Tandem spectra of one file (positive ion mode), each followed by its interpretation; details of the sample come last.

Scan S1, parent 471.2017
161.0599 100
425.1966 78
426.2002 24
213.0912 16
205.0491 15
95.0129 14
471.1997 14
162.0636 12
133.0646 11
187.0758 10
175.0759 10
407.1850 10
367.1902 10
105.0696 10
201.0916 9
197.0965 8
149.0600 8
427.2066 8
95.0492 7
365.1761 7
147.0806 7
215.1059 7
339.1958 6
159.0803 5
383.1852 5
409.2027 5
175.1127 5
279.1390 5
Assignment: Tentative: Limonin (C26H30O8, [M+H]+), CC1(C)OC2CC(=O)OCC23C1CC(=O)C1(C)C3CCC2(C)C(c3ccoc3)OC(=O)C3OC321, or a close isomer. Class: Lipids and lipid-like molecules > Prenol lipids. Elutes at 3.8 min.
Peaks:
95.0129: C5H3O2+
95.0492: C6H7O+
105.0696: C8H9+
133.0646: C9H9O+
147.0806: C10H11O+
149.0600: C9H9O2+
159.0803: C11H11O+
161.0599: C10H9O2+
175.0759: C11H11O2+
187.0758: C12H11O2+
197.0965: C14H13O+
201.0916: C13H13O2+
205.0491: C11H9O4+
213.0912: C14H13O2+
215.1059: C14H15O2+
279.1390: C19H19O2+
339.1958: C22H27O3+
365.1761: C23H25O4+
367.1902: C23H27O4+
383.1852: C23H27O5+ loss of C3H4O3
407.1850: C25H27O5+ loss of CH2O2 + H2O
409.2027: C25H29O5+ loss of CH2O3
425.1966: C25H29O6+ loss of CH2O2
471.1997: C26H31O8+ precursor

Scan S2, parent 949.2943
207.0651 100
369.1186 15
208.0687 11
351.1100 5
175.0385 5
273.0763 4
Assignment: Composition C44H53O23+; not identified further. Confidence 0.99. Elutes at 4.2 min.
Peaks:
175.0385: C10H7O3+
207.0651: C11H11O4+
369.1186: C17H21O9+

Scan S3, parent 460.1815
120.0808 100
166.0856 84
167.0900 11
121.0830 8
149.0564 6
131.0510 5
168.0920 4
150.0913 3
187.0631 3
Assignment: Composition C20H30NO11+; not identified further. Likely class: Carboxylic acids and derivatives. Confidence 1.00. Elutes at 0.6 min.
Peaks:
120.0808: C8H10N+
166.0856: C9H12NO2+

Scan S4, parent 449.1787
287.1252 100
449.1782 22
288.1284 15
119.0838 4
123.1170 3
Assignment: Composition C21H30NaO9+; not identified further. Confidence 0.96. Elutes at 3.9 min.
Candidates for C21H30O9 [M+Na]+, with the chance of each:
CC1=CC2OC(=O)C(C)C2CCC(C(=O)OC2OC(CO)C(O)C(O)C2O)=CCC1: 22%
none of these: 78%
Peaks:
287.1252: C15H20NaO4+
449.1782: C21H30NaO9+ precursor

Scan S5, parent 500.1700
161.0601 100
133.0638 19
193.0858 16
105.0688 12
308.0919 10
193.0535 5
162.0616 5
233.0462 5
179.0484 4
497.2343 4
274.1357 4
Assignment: C21H30N3O9S+; most likely C21H29N3O9S as [M+H]+. No structure assigned. Likely class: Carboxylic acids and derivatives. Confidence 0.97. Elutes at 3.6 min.
Candidates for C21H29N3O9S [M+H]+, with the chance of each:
S-sinapylglutathione, COc1cc(C=CCSCC(NC(=O)CCC(N)C(=O)O)C(=O)NCC(=O)O)cc(OC)c1O: 43%
sinapyl-glutathione, COc1cc(C=CCNC(CCC(=O)NC(CS)C(=O)NCC(=O)O)C(=O)O)cc(OC)c1O: 6%
none of these: 51%
Peaks:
133.0638: C7H7N3+•
161.0601: C10H9O2+
193.0535: C7H13O4S+
193.0858: C11H13O3+

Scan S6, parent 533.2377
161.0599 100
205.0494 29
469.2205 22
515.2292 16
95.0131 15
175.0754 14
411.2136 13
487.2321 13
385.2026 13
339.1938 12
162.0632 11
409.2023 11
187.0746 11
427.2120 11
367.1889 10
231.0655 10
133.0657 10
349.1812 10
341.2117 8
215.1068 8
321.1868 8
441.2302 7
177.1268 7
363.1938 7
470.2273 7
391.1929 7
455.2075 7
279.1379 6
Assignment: C28H37O10+; most likely C28H36O10 as [M+H]+. No structure assigned. Confidence 0.91. Elutes at 4.3 min.
Candidates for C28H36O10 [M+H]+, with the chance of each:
Nomilinic acid, CC(=O)OC(CC(=O)O)C1(C)C(C(C)(C)O)CC(=O)C2(C)C1CCC1(C)C(c3ccoc3)OC(=O)C3OC312: 48%
CC(=O)OC(C)(C)C1C(=O)CC2(C)C(CCC3(C)C(c4ccoc4)OC(=O)C4OC432)C1(C)C(O)CC(=O)O: 6%
CC(=O)OC1CC2C(C)(C)OC(=O)CC(O)C2(C)C2C(O)CC3(C)C(c4ccoc4)OC(=O)C4OC43C12C: 5%
none of these: 41%
Peaks:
95.0131: C5H3O2+
133.0657: C9H9O+
161.0599: C10H9O2+
175.0754: C11H11O2+
177.1268: C12H17O+
187.0746: C12H11O2+
205.0494: C11H9O4+
215.1068: C14H15O2+
231.0655: C13H11O4+
279.1379: C19H19O2+
341.2117: C22H29O3+
349.1812: C23H25O3+
367.1889: C23H27O4+
385.2026: C23H29O5+
409.2023: C25H29O5+
427.2120: C25H31O6+
455.2075: C26H31O7+ loss of C2H6O3
469.2205: C27H33O7+ loss of CH2O2 + H2O
487.2321: C27H35O8+ loss of CH2O2
515.2292: C28H35O9+ loss of H2O

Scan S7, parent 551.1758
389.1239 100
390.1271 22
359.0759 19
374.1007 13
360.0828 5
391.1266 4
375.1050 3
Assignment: C26H31O13+; most likely C26H30O13 as [M+H]+. No structure assigned. Likely class: Flavonoids. Confidence 0.98. Elutes at 4.5 min.
Peaks:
359.0759: C18H15O8+
374.1007: C19H18O8+•
389.1239: C20H21O8+

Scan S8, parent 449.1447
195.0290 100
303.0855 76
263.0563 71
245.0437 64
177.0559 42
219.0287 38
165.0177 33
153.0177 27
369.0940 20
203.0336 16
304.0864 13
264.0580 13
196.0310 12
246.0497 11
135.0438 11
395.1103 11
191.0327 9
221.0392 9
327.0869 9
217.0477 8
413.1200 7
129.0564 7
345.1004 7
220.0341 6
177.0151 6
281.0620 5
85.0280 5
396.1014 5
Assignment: C22H25O10+; most likely C22H24O10 as [M+H]+. No structure assigned. Likely class: Flavonoids. Confidence 0.99. Elutes at 4.1 min.
Peaks:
85.0280: C4H5O2+
135.0438: C8H7O2+
153.0177: C7H5O4+
165.0177: C8H5O4+
195.0290: C9H7O5+
203.0336: C11H7O4+
219.0287: C11H7O5+
245.0437: C13H9O5+
303.0855: C16H15O6+
327.0869: C18H15O6+

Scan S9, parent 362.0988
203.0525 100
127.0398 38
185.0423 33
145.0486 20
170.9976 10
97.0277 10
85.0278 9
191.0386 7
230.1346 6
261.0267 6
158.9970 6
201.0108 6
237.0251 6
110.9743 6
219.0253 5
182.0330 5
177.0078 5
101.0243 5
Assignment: No confident match or formula. Elutes at 0.4 min.

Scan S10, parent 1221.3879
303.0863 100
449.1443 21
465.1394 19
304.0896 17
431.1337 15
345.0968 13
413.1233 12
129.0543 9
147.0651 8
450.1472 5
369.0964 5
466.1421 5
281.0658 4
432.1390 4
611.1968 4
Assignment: Composition C56H69O30+; not identified further. Likely class: Flavonoids. Confidence 1.00. Elutes at 4.1 min.
Candidates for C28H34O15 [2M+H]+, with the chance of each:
Hesperidin, COc1ccc(C2CC(=O)c3c(O)cc(OC4OC(COC5OC(C)C(O)C(O)C5O)C(O)C(O)C4O)cc3O2)cc1O: 30%
Neohesperidin, COc1ccc(C2CC(=O)c3c(O)cc(OC4OC(CO)C(O)C(O)C4OC4OC(C)C(O)C(O)C4O)cc3O2)cc1O: 15%
Clematin, COc1cc(C2CC(=O)c3c(O)cc(OC4OC(COC5OC(C)C(O)C(O)C5O)C(O)C(O)C4O)cc3O2)ccc1O: 4%
none of these: 51%
Peaks:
129.0543: C6H9O3+
147.0651: C6H11O4+
281.0658: C13H13O7+
303.0863: C16H15O6+
345.0968: C18H17O7+
369.0964: C20H17O7+
413.1233: C22H21O8+
431.1337: C22H23O9+
449.1443: C22H25O10+
465.1394: C22H25O11+

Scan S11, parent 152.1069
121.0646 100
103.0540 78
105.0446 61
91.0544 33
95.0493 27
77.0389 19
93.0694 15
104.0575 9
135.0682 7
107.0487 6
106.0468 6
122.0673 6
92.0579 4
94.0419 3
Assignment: N-Methyltyramine, C9H13NO, [M+H]+, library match (level 2). SMILES c1(O)ccc(CCNC)cc1. Class: Benzenoids / Benzene and substituted derivatives. Elutes at 0.4 min.
Peaks:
77.0389: C6H5+ phenyl
91.0544: C7H7+ benzyl/tropylium
93.0694: C7H9+ loss of C2H5NO
95.0493: C6H7O+ from *c1ccc(O)cc1
103.0540: C8H7+ loss of CH7NO
121.0646: C8H9O+ loss of CH5N

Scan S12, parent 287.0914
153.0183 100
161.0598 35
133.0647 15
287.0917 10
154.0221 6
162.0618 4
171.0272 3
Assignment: Level 2: isosakuranetin | C16H14O5 | [M+H]+ | COc1ccc(C2CC(=O)c3c(O)cc(O)cc3O2)cc1. (Phenylpropanoids and polyketides > Flavonoids). Elutes at 4.6 min.
Peaks:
133.0647: C9H9O+
153.0183: C7H5O4+
161.0598: C10H9O2+
287.0917: C16H15O5+ precursor

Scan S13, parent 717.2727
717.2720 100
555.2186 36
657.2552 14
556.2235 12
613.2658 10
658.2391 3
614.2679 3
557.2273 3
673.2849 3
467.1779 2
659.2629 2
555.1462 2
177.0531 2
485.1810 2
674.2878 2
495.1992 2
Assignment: C34H46NaO15+; most likely C34H46O15 as [M+Na]+. No structure assigned. Confidence 0.96. Elutes at 5.1 min.
Candidates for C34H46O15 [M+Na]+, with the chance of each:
Nomilin glucoside, CC(=O)OC1CC(=O)OC(C)(C)C2CC(=O)C3(C)C(CCC(C)(C(OC4OC(CO)C(O)C(O)C4O)c4ccoc4)C34OC4C(=O)O)C12C: 23%
CC(=O)OC(CC(=O)O)C1(C)C(C(C)(C)OC2OC(CO)C(O)C(O)C2O)CC(=O)C2(C)C1CCC1(C)C(c3ccoc3)OC(=O)C3OC312: 4%
none of these: 73%
Peaks:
177.0531: C8H10NaO3+
467.1779: C19H31O13+
485.1810: C26H29O9+
495.1992: C26H32NaO8+
555.1462: C26H28NaO12+
555.2186: C28H36NaO10+
613.2658: C33H41O11+
657.2552: C34H41O13+ loss of H5NaO2
673.2849: C33H46NaO13+ loss of CO2
717.2720: C34H46NaO15+ precursor

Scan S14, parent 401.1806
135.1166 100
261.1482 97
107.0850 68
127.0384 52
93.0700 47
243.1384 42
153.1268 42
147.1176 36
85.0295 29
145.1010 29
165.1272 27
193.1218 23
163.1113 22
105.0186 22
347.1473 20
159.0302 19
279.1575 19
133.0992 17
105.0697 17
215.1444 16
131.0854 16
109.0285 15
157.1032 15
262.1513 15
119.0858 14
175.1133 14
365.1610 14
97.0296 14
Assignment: Composition C19H29O9+; not identified further. Confidence 0.98. Elutes at 4.4 min.
Peaks:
93.0700: C7H9+
105.0186: C3H5O4+
105.0697: C8H9+
107.0850: C8H11+
109.0285: C6H5O2+
119.0858: C9H11+
127.0384: C6H7O3+
131.0854: C10H11+
135.1166: C10H15+
145.1010: C11H13+
147.1176: C11H15+
153.1268: C10H17O+
163.1113: C11H15O+
165.1272: C11H17O+
193.1218: C12H17O2+
243.1384: C16H19O2+
261.1482: C16H21O3+
365.1610: C19H25O7+ loss of 2 H2O

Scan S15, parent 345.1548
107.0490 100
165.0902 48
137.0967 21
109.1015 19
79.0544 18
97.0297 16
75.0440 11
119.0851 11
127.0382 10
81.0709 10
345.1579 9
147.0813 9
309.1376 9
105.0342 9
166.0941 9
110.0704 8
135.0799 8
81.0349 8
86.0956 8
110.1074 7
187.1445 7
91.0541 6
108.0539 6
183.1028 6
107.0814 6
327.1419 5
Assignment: Composition C16H25O8+; not identified further. Confidence 0.96. Elutes at 3.5 min.
Peaks:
75.0440: C3H7O2+
79.0544: C6H7+
91.0541: C7H7+
105.0342: C7H5O+
107.0490: C7H7O+
109.1015: C8H13+
119.0851: C9H11+
127.0382: C6H7O3+
135.0799: C9H11O+
137.0967: C9H13O+
147.0813: C10H11O+
165.0902: C10H13O2+
345.1579: C16H25O8+ precursor

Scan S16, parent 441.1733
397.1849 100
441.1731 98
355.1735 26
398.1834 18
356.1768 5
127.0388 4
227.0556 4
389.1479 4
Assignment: C19H30NaO10+; most likely C19H30O10 as [M+Na]+. No structure assigned. Confidence 0.92. Elutes at 4.4 min.
Peaks:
127.0388: C6H7O3+
355.1735: C16H28NaO7+ loss of C3H2O3
397.1849: C18H30NaO8+ loss of CO2
441.1731: C19H30NaO10+ precursor

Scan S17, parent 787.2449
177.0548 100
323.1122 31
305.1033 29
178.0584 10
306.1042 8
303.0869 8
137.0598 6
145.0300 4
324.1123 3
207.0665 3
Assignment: Composition C38H43O18+; not identified further. Likely class: Flavonoids. Confidence 0.98. Elutes at 4.9 min.
Peaks:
137.0598: C8H9O2+
177.0548: C10H9O3+
303.0869: C16H15O6+
305.1033: C16H17O6+
323.1122: C16H19O7+

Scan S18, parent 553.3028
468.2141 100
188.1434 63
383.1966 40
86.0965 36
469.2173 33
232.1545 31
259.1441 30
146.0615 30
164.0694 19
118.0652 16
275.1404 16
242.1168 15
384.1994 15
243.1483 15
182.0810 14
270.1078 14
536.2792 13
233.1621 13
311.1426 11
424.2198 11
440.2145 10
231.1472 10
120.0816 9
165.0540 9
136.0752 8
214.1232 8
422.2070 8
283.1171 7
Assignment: Composition C30H41N4O6+; not identified further. Confidence 0.93. Elutes at 4.1 min.
Peaks:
86.0965: C5H12N+
118.0652: C8H8N+
120.0816: C8H10N+
136.0752: C8H10NO+
164.0694: C7H8N4O+•
165.0540: C9H9O3+
182.0810: C9H12NO3+
188.1434: C13H18N+
214.1232: C14H16NO+
232.1545: C11H22NO4+
242.1168: C15H16NO2+
243.1483: C15H19N2O+
259.1441: C15H19N2O2+
270.1078: C11H16N3O5+
283.1171: C14H19O6+
383.1966: C22H27N2O4+
422.2070: C24H28N3O4+
468.2141: C25H30N3O6+ loss of C5H11N

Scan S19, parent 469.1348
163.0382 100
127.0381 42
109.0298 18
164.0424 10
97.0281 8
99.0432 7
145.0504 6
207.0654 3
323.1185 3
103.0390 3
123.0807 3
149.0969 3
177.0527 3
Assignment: C21H25O12+; most likely C21H24O12 as [M+H]+. No structure assigned. Likely class: Saccharolipids. Confidence 0.97. Elutes at 3.6 min.
Candidates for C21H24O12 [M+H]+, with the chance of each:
CC(O)(CC(=O)O)CC(=O)OCC1OC(Oc2ccc3ccc(=O)oc3c2)C(O)C(O)C1O (in silico): 22%
none of these: 78%
Peaks:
97.0281: C5H5O2+
99.0432: C5H7O2+
127.0381: C6H7O3+
145.0504: C6H9O4+
163.0382: C9H7O3+

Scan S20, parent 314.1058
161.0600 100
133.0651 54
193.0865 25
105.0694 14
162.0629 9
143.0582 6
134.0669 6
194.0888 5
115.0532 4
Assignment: Composition C14H20NO5S+; not identified further. Confidence 0.99. Elutes at 3.1 min.
Peaks:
105.0694: C8H9+
133.0651: C9H9O+
161.0600: C10H9O2+
193.0865: C11H13O3+

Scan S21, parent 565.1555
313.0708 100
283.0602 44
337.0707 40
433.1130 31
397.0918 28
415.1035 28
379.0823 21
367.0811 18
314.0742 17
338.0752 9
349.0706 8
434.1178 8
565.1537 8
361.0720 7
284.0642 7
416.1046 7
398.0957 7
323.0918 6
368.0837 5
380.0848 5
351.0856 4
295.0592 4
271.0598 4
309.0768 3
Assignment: C26H29O14+; most likely C26H28O14 as [M+H]+. No structure assigned. Confidence 0.95. Elutes at 3.7 min.
Candidates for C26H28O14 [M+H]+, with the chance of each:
O=c1cc(-c2ccc(O)cc2)oc2c(C3OC(CO)C(O)C(O)C3OC3OCC(O)C(O)C3O)c(O)cc(O)c12: 34%
Isovitexin 2''-O-arabinoside, O=c1cc(-c2ccc(O)cc2)oc2cc(O)c(C3OC(CO)C(O)C(O)C3OC3OCC(O)C(O)C3O)c(O)c12: 13%
none of these: 53%
Peaks:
283.0602: C16H11O5+
313.0708: C17H13O6+
323.0918: C19H15O5+
337.0707: C19H13O6+
351.0856: C20H15O6+
367.0811: C20H15O7+
397.0918: C21H17O8+
415.1035: C21H19O9+
433.1130: C21H21O10+
565.1537: C26H29O14+ precursor

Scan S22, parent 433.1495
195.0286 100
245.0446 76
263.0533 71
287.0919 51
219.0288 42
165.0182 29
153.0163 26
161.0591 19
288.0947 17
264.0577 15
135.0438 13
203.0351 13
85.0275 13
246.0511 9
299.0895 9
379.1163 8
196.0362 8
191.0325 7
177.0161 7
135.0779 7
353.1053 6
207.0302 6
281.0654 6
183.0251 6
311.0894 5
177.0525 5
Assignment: C22H25O9+; most likely C22H24O9 as [M+H]+. No structure assigned. Likely class: Flavonoids. Confidence 0.95. Elutes at 4.6 min.
Candidates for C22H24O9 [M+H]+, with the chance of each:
Isosakuranetin 7-O-rhamnoside, COc1ccc(C2CC(=O)c3c(O)cc(OC4OC(C)C(O)C(O)C4O)cc3O2)cc1: 6%
COc1ccc(C2CC(=O)c3c(O)cc(O)c(C4OC(C)C(O)C(O)C4O)c3O2)cc1 (in silico): 4%
none of these: 90%
Peaks:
85.0275: C4H5O2+
135.0438: C8H7O2+
161.0591: C10H9O2+
165.0182: C8H5O4+
195.0286: C9H7O5+
219.0288: C11H7O5+
245.0446: C13H9O5+
281.0654: C13H13O7+
287.0919: C16H15O5+
379.1163: C22H19O6+ loss of 3 H2O

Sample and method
Source given for the study: food metagenome
Acquired on: maXis
Material: fruit of seedless mandarin (meat of the fruit)
Method: dilution 10x
Data set: GFOP - subsets - Qemistree
